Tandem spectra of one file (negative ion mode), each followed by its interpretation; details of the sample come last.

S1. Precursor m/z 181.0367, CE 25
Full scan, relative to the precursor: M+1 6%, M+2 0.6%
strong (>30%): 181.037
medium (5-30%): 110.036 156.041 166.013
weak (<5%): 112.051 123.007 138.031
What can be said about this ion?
Ion C6H5N4O3-, likely [M-H]- of C6H6N4O3; structure open. Likely class: Imidazopyrimidines. (p = 0.99). Retention time: 7.7 min.
Chance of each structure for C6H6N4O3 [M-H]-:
30% 7-Methyluric acid, Cn1c(=O)[nH]c2[nH]c(=O)[nH]c(=O)c21
16% 9-Methyluric acid, Cn1c(=O)[nH]c2c(=O)[nH]c(=O)[nH]c21
7% 3-hydroxy-9-methylpurine-2,6-dione, Cn1cnc2c(=O)[nH]c(=O)n(O)c21
4% 5-methyl-3,7-dihydropurine-2,6,8-trione, CC12NC(=O)N=C1NC(=O)NC2=O
4% 3-hydroxy-7-methylpurine-2,6-dione, Cn1cnc2c1c(=O)[nH]c(=O)n2O
39% not listed
Peak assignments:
m/z 110.036 C4H4N3O-
m/z 123.007 C4HN3O2-•
m/z 138.031 C5H4N3O2-
m/z 181.037 C6H5N4O3- (precursor)

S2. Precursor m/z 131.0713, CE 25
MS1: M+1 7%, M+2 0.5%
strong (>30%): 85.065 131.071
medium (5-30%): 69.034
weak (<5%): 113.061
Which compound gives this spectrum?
Composition C6H11O3-; not identified further. Likely class: Fatty Acyls. (p = 1.00). Retention time: 13.8 min.
Peak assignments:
m/z 69.034 C4H5O-
m/z 85.065 C5H9O-
m/z 131.071 C6H11O3- (precursor)

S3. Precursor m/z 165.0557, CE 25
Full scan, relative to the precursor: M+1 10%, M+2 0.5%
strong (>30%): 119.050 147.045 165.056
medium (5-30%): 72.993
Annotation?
Composition C9H9O3-; not identified further. (p = 1.00). Retention time: 14.4 min.
Peak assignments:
m/z 72.993 C2HO3-
m/z 119.050 C8H7O-
m/z 147.045 C9H7O2-
m/z 165.056 C9H9O3- (precursor)

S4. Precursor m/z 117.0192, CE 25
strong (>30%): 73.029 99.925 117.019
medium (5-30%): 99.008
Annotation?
Ion C4H5O4-, likely [M-H]- of C4H6O4; structure open. (p = 0.99). Retention time: 4.8 min.
Chance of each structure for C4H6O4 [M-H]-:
38% Succinic acid, O=C(O)CCC(=O)O
62% not listed
Peak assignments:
m/z 73.029 C3H5O2-
m/z 99.008 C4H3O3-
m/z 117.019 C4H5O4- (precursor)

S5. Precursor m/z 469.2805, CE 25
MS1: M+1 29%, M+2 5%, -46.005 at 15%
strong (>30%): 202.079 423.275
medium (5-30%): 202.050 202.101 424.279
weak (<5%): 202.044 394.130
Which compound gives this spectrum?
Composition C25H41O8-; not identified further. (p = 0.98). Retention time: 16.1 min.
Peak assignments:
m/z 423.275 C24H39O6-

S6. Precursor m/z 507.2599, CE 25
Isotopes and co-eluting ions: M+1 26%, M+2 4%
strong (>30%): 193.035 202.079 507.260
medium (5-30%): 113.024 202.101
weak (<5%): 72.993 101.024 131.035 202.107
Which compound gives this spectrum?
Formula only (level 4): ion C27H39O9-; adduct uncertain. Retention time: 16.2 min.
Peak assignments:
m/z 72.993 C2HO3-
m/z 113.024 C5H5O3-
m/z 131.035 C5H7O4-
m/z 193.035 C6H9O7-
m/z 507.260 C27H39O9- (precursor)

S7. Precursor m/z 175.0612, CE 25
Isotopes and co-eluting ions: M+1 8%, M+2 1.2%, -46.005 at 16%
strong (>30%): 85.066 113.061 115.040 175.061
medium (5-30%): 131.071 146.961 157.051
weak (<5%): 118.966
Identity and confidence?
Neutral formula C7H12O5 ([M-H]-); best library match 2-Isopropylmalic acid, SMILES CC(C)C(O)(CC(=O)O)C(=O)O. (Lipids and lipid-like molecules > Fatty Acyls). Retention time: 12.9 min.
Peak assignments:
m/z 85.066 C5H9O-
m/z 113.061 C6H9O2-
m/z 115.040 C5H7O3- (piece *C(O)(C(=O)O)C(C)C)
m/z 131.071 C6H11O3-
m/z 157.051 C7H9O4-
m/z 175.061 C7H11O5- (precursor)

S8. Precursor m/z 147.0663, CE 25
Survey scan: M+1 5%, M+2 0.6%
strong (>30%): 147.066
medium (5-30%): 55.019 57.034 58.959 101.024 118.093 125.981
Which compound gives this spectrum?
Ion C6H11O4-, likely [M-H]- of C6H12O4; structure open. (p = 0.99). Retention time: 11.6 min.
Chance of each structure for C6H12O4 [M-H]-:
44% Kethoxal, CCOC(C)C(=O)C(O)O
6% 2-ethyl-2,3-dihydroxybutanoic acid, CCC(O)(C(=O)O)C(C)O
5% Mevalonate, CC(O)(CCO)CC(=O)O
45% not listed
Peak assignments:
m/z 55.019 C3H3O-
m/z 57.034 C3H5O-
m/z 101.024 C4H5O3-
m/z 147.066 C6H11O4- (precursor)

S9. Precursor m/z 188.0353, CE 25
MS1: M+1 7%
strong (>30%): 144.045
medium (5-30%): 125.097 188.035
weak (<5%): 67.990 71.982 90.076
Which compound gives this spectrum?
Ion C10H6NO3-, likely [M-H]- of C10H7NO3; structure open. (p = 0.96). Retention time: 13.7 min.
Chance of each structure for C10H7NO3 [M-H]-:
30% Kynurenic acid, O=C(O)c1cc(=O)c2ccccc2[nH]1
4% 4-oxo-1H-quinoline-3-carboxylic acid, O=C(O)c1cnc2ccccc2c1O
66% not listed
Peak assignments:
m/z 144.045 C9H6NO-
m/z 188.035 C10H6NO3- (precursor)

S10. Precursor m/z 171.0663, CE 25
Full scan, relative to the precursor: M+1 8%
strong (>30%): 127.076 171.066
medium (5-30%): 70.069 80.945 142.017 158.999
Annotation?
Ion C8H11O4-, likely [M-H]- of C8H12O4; structure open. (p = 0.92). Retention time: 14.5 min.
Chance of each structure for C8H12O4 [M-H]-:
30% 1,4-Cyclohexanedicarboxylic acid, O=C(O)C1CCC(C(=O)O)CC1
70% not listed
Peak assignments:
m/z 127.076 C7H11O2-
m/z 171.066 C8H11O4- (precursor)

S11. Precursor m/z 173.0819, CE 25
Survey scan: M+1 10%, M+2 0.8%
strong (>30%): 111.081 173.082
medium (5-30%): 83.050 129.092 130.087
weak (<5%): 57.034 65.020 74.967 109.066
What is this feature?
Level 2: Suberic acid | C8H14O4 | [M-H]- | O=C(O)CCCCCCC(=O)O Lipid shorthand: FA 8:1;O2. Retention time: 13.9 min.
Peak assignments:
m/z 57.034 C3H5O-
m/z 83.050 C5H7O-
m/z 109.066 C7H9O-
m/z 111.081 C7H11O-
m/z 129.092 C7H13O2-
m/z 173.082 C8H13O4- (precursor)

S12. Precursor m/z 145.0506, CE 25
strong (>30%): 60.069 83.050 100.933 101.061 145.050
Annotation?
Composition C6H9O4-; not identified further. (p = 0.99). Retention time: 5.4 min.
Peak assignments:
m/z 83.050 C5H7O-
m/z 101.061 C5H9O2-
m/z 145.050 C6H9O4- (precursor)

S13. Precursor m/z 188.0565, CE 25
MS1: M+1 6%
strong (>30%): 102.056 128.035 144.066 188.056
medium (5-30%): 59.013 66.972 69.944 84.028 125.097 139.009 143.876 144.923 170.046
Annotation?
Composition C7H10NO5-; not identified further. Likely class: Carboxylic acids and derivatives. (p = 1.00). Retention time: 4.6 min.
Peak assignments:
m/z 59.013 C2H3O2-
m/z 102.056 C4H8NO2-
m/z 128.035 C5H6NO3-
m/z 144.066 C6H10NO3-
m/z 170.046 C7H8NO4-
m/z 188.056 C7H10NO5- (precursor)

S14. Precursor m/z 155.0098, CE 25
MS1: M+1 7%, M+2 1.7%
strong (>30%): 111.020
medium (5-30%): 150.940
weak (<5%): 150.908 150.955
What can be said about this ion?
Ion C5H3N2O4-, likely [M-H]- of C5H4N2O4; structure open. (p = 0.98). Retention time: 4.3 min.
Chance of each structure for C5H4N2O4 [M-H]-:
36% Orotic acid, O=C(O)c1cc(O)nc(O)n1
3% 1H-pyrazole-3,5-dicarboxylic acid, O=C(O)c1cc(C(=O)O)[nH]n1
3% 2,4-dihydroxypyrimidine-5-carboxylic acid, O=C(O)c1c[nH]c(=O)[nH]c1=O
58% not listed
Peak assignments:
m/z 111.020 C4H3N2O2-

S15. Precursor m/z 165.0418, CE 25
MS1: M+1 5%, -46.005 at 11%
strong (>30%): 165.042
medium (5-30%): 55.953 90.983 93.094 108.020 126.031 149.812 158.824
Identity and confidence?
Composition C6H5N4O2-; not identified further. (p = 0.98). Retention time: 10.5 min.
Peak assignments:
m/z 108.020 C4H2N3O-
m/z 126.031 C4H4N3O2-
m/z 165.042 C6H5N4O2- (precursor)

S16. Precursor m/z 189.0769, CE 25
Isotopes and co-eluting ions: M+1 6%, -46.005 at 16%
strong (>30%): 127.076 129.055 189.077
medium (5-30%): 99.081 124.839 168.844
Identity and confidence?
Composition C8H13O5-; not identified further. (p = 1.00). Retention time: 14.1 min.
Peak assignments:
m/z 99.081 C6H11O-
m/z 127.076 C7H11O2-
m/z 129.055 C6H9O3-
m/z 189.077 C8H13O5- (precursor)

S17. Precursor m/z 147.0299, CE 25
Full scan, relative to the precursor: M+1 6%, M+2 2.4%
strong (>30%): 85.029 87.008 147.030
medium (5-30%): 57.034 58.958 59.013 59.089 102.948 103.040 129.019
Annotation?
Composition C5H7O5-; not identified further. (p = 1.00). Retention time: 5.1 min.
Peak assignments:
m/z 57.034 C3H5O-
m/z 59.013 C2H3O2-
m/z 85.029 C4H5O2-
m/z 87.008 C3H3O3-
m/z 103.040 C4H7O3-
m/z 129.019 C5H5O4-
m/z 147.030 C5H7O5- (precursor)

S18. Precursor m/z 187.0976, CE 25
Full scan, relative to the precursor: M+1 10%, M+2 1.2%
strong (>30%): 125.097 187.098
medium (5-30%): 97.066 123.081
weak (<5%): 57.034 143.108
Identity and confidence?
Level 2: Azelaic acid | C9H16O4 | [M-H]- | OC(=O)CCCCCCCC(=O)O In shorthand, FA 9:1;O2. Retention time: 14.8 min.
Peak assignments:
m/z 57.034 C3H5O-
m/z 97.066 C6H9O-
m/z 123.081 C8H11O-
m/z 125.097 C8H13O-
m/z 143.108 C8H15O2-
m/z 187.098 C9H15O4- (precursor)

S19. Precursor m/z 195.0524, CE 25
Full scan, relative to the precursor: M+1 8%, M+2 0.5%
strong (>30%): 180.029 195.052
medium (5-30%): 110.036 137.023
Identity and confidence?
Neutral formula C7H8N4O3 ([M-H]-); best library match 1,7-dimethyluric acid, SMILES Cn1c(=O)[nH]c2[nH]c(=O)n(C)c2c1=O. Retention time: 11.8 min.
Peak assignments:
m/z 110.036 C4H4N3O-
m/z 137.023 C5H3N3O2-•
m/z 180.029 C6H4N4O3-•
m/z 195.052 C7H7N4O3- (precursor)

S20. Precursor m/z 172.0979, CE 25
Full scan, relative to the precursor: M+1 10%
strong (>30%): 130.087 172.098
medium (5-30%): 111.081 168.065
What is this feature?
Ion C8H14NO3-, likely [M-H]- of C8H15NO3; structure open. Likely class: Carboxylic acids and derivatives. (p = 0.98). Retention time: 13.8 min.
Chance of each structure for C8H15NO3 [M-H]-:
30% N-acetyl-l-leucine, CC(=O)NC(CC(C)C)C(=O)O
9% 6-Acetamidohexanoic acid, CC(=O)NCCCCCC(=O)O
5% N-Acetyl-allo-isoleucine, CCC(C)C(NC(C)=O)C(=O)O
56% not listed
Peak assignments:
m/z 111.081 C7H11O-
m/z 130.087 C6H12NO2-
m/z 172.098 C8H14NO3- (precursor)

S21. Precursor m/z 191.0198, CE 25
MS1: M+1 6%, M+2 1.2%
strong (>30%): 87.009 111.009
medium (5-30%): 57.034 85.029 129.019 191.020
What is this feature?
C6H8O7, seen as [M-H]-. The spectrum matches Citric acid, O=C(O)CC(O)(CC(=O)O)C(=O)O (MSI level 2). Retention time: 4.1 min.
Peak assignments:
m/z 57.034 C3H5O-
m/z 85.029 C4H5O2-
m/z 87.009 C3H3O3-
m/z 111.009 C5H3O3-
m/z 129.019 C5H5O4-
m/z 191.020 C6H7O7- (precursor)

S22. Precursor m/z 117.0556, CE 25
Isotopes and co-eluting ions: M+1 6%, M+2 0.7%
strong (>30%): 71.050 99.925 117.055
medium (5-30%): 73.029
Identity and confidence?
Composition C5H9O3-; not identified further. (p = 0.99). Retention time: 12.0 min.
Peak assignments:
m/z 71.050 C4H7O-
m/z 73.029 C3H5O2-
m/z 117.055 C5H9O3- (precursor)

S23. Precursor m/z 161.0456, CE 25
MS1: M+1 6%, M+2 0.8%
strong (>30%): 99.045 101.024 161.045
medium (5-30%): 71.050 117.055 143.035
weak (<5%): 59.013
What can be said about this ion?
Composition C6H9O5-; not identified further. (p = 1.00). Retention time: 10.9 min.
Peak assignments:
m/z 59.013 C2H3O2-
m/z 71.050 C4H7O-
m/z 99.045 C5H7O2-
m/z 101.024 C4H5O3-
m/z 117.055 C5H9O3-
m/z 143.035 C6H7O4-
m/z 161.045 C6H9O5- (precursor)

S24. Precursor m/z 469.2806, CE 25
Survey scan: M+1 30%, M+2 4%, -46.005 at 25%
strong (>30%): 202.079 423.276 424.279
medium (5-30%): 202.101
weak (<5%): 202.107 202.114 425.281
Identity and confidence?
Composition C25H41O8-; not identified further. (p = 0.98). Retention time: 15.4 min.

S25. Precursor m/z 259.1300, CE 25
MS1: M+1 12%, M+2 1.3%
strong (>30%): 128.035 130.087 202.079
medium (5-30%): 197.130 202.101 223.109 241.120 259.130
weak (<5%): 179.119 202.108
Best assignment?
Composition C11H19N2O5-; not identified further. (p = 1.00). Retention time: 11.8 min.
Peak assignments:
m/z 128.035 C5H6NO3-
m/z 130.087 C6H12NO2-
m/z 197.130 C10H17N2O2-
m/z 223.109 C11H15N2O3-
m/z 259.130 C11H19N2O5- (precursor)

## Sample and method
Organism: Homo sapiens
Acquired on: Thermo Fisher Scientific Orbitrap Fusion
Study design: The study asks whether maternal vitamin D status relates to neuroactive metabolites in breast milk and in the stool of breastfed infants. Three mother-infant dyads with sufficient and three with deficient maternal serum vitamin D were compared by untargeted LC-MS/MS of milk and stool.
Extract: methanol
Clinical group: maternal vitamin D sufficient (25-D >45 ng/mL)
Material: infant stool
Sample: vitamin d status: High; chromatography: Reversed phase; Phenomenex Luna C18 (100 mm x 1 mm, 3-micron, 100 angstrom Pore)
Title: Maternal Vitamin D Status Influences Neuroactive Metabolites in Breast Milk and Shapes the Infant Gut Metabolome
